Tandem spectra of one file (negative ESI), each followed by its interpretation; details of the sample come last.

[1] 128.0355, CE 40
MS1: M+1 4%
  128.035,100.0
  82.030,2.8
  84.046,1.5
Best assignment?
Composition C5H6NO3-; not identified further. Retention time: 2.9 min.
Assigned peaks: 82.030 C4H4NO- (loss of CH2O2) | 84.046 C4H6NO- (loss of CO2) | 128.035 C5H6NO3- precursor

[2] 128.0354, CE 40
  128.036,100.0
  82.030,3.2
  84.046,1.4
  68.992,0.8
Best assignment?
Composition C5H6NO3-; not identified further. Class: Carboxylic acids and derivatives. Retention time: 3.4 min.
Assigned peaks: 82.030 C4H4NO- (loss of CH2O2) | 84.046 C4H6NO- (loss of CO2) | 128.036 C5H6NO3- precursor

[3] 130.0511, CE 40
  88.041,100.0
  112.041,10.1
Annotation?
Composition C5H8NO3-; not identified further. Class: Carboxylic acids and derivatives. Retention time: 3.6 min.
Assigned peaks: 88.041 C3H6NO2- (loss of C2H2O) | 112.041 C5H6NO2- (loss of H2O)

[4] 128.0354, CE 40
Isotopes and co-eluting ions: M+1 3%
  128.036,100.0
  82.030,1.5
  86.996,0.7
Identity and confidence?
Composition C5H6NO3-; not identified further. Retention time: 3.6 min.
Assigned peaks: 82.030 C4H4NO- (loss of CH2O2) | 128.036 C5H6NO3- precursor

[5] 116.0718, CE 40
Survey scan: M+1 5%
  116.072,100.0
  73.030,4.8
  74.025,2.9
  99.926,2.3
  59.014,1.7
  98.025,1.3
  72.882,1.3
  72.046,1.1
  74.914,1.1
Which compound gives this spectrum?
Composition C5H10NO2-; not identified further. Class: Carboxylic acids and derivatives. Retention time: 3.8 min.
Assigned peaks: 59.014 C2H3O2- (loss of C3H7N) | 72.046 C3H6NO- (loss of C2H4O) | 73.030 C3H5O2- (loss of C2H5N) | 74.025 C2H4NO2- (loss of C3H6) | 116.072 C5H10NO2- precursor

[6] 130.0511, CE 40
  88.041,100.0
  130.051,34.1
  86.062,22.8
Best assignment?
Composition C5H8NO3-; not identified further. Class: Carboxylic acids and derivatives. Retention time: 3.9 min.
Assigned peaks: 88.041 C3H6NO2- (loss of C2H2O) | 130.051 C5H8NO3- precursor

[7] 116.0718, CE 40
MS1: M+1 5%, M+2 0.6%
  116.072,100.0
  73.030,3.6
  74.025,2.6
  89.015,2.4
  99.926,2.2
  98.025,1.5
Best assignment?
Composition C5H10NO2-; not identified further. Class: Carboxylic acids and derivatives. Retention time: 4.0 min.
Assigned peaks: 73.030 C3H5O2- (loss of C2H5N) | 74.025 C2H4NO2- (loss of C3H6) | 116.072 C5H10NO2- precursor

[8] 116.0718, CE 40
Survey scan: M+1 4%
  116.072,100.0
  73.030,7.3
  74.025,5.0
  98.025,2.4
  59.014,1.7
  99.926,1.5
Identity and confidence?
Composition C5H10NO2-; not identified further. Class: Carboxylic acids and derivatives. Retention time: 4.3 min.
Assigned peaks: 59.014 C2H3O2- (loss of C3H7N) | 73.030 C3H5O2- (loss of C2H5N) | 74.025 C2H4NO2- (loss of C3H6) | 116.072 C5H10NO2- precursor

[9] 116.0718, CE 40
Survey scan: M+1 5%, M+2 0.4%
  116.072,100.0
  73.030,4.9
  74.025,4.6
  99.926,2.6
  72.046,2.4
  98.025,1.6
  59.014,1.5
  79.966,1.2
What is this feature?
Composition C5H10NO2-; not identified further. Class: Carboxylic acids and derivatives. Retention time: 4.5 min.
Assigned peaks: 59.014 C2H3O2- (loss of C3H7N) | 72.046 C3H6NO- (loss of C2H4O) | 73.030 C3H5O2- (loss of C2H5N) | 74.025 C2H4NO2- (loss of C3H6) | 116.072 C5H10NO2- precursor

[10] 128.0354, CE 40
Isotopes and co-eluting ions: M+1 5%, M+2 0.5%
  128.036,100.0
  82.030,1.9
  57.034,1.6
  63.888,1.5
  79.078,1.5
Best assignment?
Composition C5H6NO3-; not identified further. Retention time: 4.6 min.
Assigned peaks: 57.034 C3H5O- (loss of C2HNO2) | 82.030 C4H4NO- (loss of CH2O2) | 128.036 C5H6NO3- precursor

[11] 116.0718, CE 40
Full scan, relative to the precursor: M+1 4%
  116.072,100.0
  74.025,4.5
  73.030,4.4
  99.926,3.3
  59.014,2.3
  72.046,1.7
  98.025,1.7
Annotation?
Composition C5H10NO2-; not identified further. Retention time: 4.7 min.
Assigned peaks: 59.014 C2H3O2- (loss of C3H7N) | 72.046 C3H6NO- (loss of C2H4O) | 73.030 C3H5O2- (loss of C2H5N) | 74.025 C2H4NO2- (loss of C3H6) | 116.072 C5H10NO2- precursor

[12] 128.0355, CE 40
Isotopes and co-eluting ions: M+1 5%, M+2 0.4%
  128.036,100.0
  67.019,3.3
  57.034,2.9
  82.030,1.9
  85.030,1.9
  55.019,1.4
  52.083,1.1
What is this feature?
Composition C5H6NO3-; not identified further. Retention time: 4.8 min.
Assigned peaks: 55.019 C3H3O- (loss of C2H3NO2) | 57.034 C3H5O- (loss of C2HNO2) | 67.019 C4H3O- (loss of CH3NO2) | 82.030 C4H4NO- (loss of CH2O2) | 85.030 C4H5O2- (loss of HNCO) | 128.036 C5H6NO3- precursor

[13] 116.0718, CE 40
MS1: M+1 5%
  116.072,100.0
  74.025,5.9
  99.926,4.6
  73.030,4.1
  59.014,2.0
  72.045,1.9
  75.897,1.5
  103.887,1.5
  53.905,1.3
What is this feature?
Composition C5H10NO2-; not identified further. Class: Carboxylic acids and derivatives. Retention time: 4.9 min.
Assigned peaks: 59.014 C2H3O2- (loss of C3H7N) | 72.045 C3H6NO- (loss of C2H4O) | 73.030 C3H5O2- (loss of C2H5N) | 74.025 C2H4NO2- (loss of C3H6) | 116.072 C5H10NO2- precursor

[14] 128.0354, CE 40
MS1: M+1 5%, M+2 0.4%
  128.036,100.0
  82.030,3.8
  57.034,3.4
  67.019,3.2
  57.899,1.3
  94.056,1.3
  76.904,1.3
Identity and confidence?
Composition C5H6NO3-; not identified further. Class: Carboxylic acids and derivatives. Retention time: 5.0 min.
Assigned peaks: 57.034 C3H5O- (loss of C2HNO2) | 67.019 C4H3O- (loss of CH3NO2) | 82.030 C4H4NO- (loss of CH2O2) | 128.036 C5H6NO3- precursor

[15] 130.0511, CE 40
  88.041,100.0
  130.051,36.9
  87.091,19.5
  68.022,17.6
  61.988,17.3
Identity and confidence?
Composition C5H8NO3-; not identified further. Class: Carboxylic acids and derivatives. Retention time: 5.1 min.
Assigned peaks: 88.041 C3H6NO2- (loss of C2H2O) | 130.051 C5H8NO3- precursor

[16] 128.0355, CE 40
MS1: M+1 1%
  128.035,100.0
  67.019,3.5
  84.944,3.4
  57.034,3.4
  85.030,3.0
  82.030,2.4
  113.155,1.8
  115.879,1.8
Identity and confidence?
Composition C5H6NO3-; not identified further. Retention time: 5.2 min.
Assigned peaks: 57.034 C3H5O- (loss of C2HNO2) | 67.019 C4H3O- (loss of CH3NO2) | 82.030 C4H4NO- (loss of CH2O2) | 85.030 C4H5O2- (loss of HNCO) | 128.035 C5H6NO3- precursor

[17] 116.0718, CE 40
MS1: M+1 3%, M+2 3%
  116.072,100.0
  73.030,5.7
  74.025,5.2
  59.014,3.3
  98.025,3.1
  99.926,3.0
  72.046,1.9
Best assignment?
Composition C5H10NO2-; not identified further. Class: Carboxylic acids and derivatives. Retention time: 5.3 min.
Assigned peaks: 59.014 C2H3O2- (loss of C3H7N) | 72.046 C3H6NO- (loss of C2H4O) | 73.030 C3H5O2- (loss of C2H5N) | 74.025 C2H4NO2- (loss of C3H6) | 116.072 C5H10NO2- precursor

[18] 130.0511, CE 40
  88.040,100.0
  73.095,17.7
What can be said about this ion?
Composition C5H8NO3-; not identified further. Class: Carboxylic acids and derivatives. Retention time: 5.5 min.
Assigned peaks: 88.040 C3H6NO2- (loss of C2H2O)

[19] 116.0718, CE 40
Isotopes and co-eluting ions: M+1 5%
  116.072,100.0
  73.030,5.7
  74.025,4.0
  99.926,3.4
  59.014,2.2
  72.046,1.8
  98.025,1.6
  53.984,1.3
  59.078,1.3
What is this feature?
Composition C5H10NO2-; not identified further. Class: Carboxylic acids and derivatives. Retention time: 5.5 min.
Assigned peaks: 59.014 C2H3O2- (loss of C3H7N) | 72.046 C3H6NO- (loss of C2H4O) | 73.030 C3H5O2- (loss of C2H5N) | 74.025 C2H4NO2- (loss of C3H6) | 116.072 C5H10NO2- precursor

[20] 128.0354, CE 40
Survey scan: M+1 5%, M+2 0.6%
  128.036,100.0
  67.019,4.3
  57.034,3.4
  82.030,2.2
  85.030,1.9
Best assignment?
Composition C5H6NO3-; not identified further. Retention time: 5.6 min.
Assigned peaks: 57.034 C3H5O- (loss of C2HNO2) | 67.019 C4H3O- (loss of CH3NO2) | 82.030 C4H4NO- (loss of CH2O2) | 85.030 C4H5O2- (loss of HNCO) | 128.036 C5H6NO3- precursor

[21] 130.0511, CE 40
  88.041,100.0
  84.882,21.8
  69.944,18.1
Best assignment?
Composition C5H8NO3-; not identified further. Retention time: 5.7 min.
Assigned peaks: 88.041 C3H6NO2- (loss of C2H2O)

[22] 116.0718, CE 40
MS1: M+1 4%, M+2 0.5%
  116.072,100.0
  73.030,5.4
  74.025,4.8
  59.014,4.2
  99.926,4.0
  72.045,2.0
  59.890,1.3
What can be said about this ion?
Composition C5H10NO2-; not identified further. Class: Carboxylic acids and derivatives. Retention time: 5.7 min.
Assigned peaks: 59.014 C2H3O2- (loss of C3H7N) | 72.045 C3H6NO- (loss of C2H4O) | 73.030 C3H5O2- (loss of C2H5N) | 74.025 C2H4NO2- (loss of C3H6) | 116.072 C5H10NO2- precursor

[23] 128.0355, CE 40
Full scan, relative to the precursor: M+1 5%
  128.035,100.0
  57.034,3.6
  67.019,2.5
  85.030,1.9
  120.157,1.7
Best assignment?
Composition C5H6NO3-; not identified further. Retention time: 5.7 min.
Assigned peaks: 57.034 C3H5O- (loss of C2HNO2) | 67.019 C4H3O- (loss of CH3NO2) | 85.030 C4H5O2- (loss of HNCO) | 128.035 C5H6NO3- precursor

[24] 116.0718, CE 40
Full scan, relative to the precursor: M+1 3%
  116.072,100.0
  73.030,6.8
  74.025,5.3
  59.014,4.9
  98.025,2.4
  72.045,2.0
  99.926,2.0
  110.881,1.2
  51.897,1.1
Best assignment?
Composition C5H10NO2-; not identified further. Retention time: 5.9 min.
Assigned peaks: 59.014 C2H3O2- (loss of C3H7N) | 72.045 C3H6NO- (loss of C2H4O) | 73.030 C3H5O2- (loss of C2H5N) | 74.025 C2H4NO2- (loss of C3H6) | 116.072 C5H10NO2- precursor

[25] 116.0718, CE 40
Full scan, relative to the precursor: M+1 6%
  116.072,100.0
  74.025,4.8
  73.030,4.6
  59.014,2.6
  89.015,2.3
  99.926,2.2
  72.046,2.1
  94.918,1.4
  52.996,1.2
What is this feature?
Composition C5H10NO2-; not identified further. Class: Carboxylic acids and derivatives. Retention time: 6.1 min.
Assigned peaks: 59.014 C2H3O2- (loss of C3H7N) | 72.046 C3H6NO- (loss of C2H4O) | 73.030 C3H5O2- (loss of C2H5N) | 74.025 C2H4NO2- (loss of C3H6) | 116.072 C5H10NO2- precursor

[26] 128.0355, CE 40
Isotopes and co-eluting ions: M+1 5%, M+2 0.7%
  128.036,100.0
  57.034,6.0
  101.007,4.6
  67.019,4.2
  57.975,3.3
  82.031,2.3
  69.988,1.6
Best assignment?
Composition C5H6NO3-; not identified further. Retention time: 6.1 min.
Assigned peaks: 57.034 C3H5O- (loss of C2HNO2) | 67.019 C4H3O- (loss of CH3NO2) | 82.031 C4H4NO- (loss of CH2O2) | 128.036 C5H6NO3- precursor

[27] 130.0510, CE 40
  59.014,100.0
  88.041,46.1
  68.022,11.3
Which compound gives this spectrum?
Composition C5H8NO3-; not identified further. Class: Carboxylic acids and derivatives. Retention time: 6.2 min.
Assigned peaks: 59.014 C2H3O2- (loss of C3H5NO) | 88.041 C3H6NO2- (loss of C2H2O)

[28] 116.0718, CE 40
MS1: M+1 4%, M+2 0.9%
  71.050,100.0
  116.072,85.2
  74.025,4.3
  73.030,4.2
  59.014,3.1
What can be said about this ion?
Composition C5H10NO2-; not identified further. Retention time: 6.3 min.
Assigned peaks: 71.050 C4H7O- (loss of CH3NO) | 73.030 C3H5O2- (loss of C2H5N) | 74.025 C2H4NO2- (loss of C3H6) | 116.072 C5H10NO2- precursor

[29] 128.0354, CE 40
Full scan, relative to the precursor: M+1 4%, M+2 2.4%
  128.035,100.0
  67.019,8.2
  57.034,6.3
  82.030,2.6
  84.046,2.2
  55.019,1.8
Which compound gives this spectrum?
Composition C5H6NO3-; not identified further. Retention time: 6.3 min.
Assigned peaks: 55.019 C3H3O- (loss of C2H3NO2) | 57.034 C3H5O- (loss of C2HNO2) | 67.019 C4H3O- (loss of CH3NO2) | 82.030 C4H4NO- (loss of CH2O2) | 84.046 C4H6NO- (loss of CO2) | 128.035 C5H6NO3- precursor

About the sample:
Sample origin: Mus musculus
Instrument: Thermo Q Exactive Orbitrap
Study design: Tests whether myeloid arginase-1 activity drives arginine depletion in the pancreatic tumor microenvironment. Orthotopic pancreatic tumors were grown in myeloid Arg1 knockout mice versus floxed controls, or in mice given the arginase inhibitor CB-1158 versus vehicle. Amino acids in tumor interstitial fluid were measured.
Time: 2 hours after treatment
Treatment: arginase inhibitor CB-1158
Dose: 100 mg/kg
Material: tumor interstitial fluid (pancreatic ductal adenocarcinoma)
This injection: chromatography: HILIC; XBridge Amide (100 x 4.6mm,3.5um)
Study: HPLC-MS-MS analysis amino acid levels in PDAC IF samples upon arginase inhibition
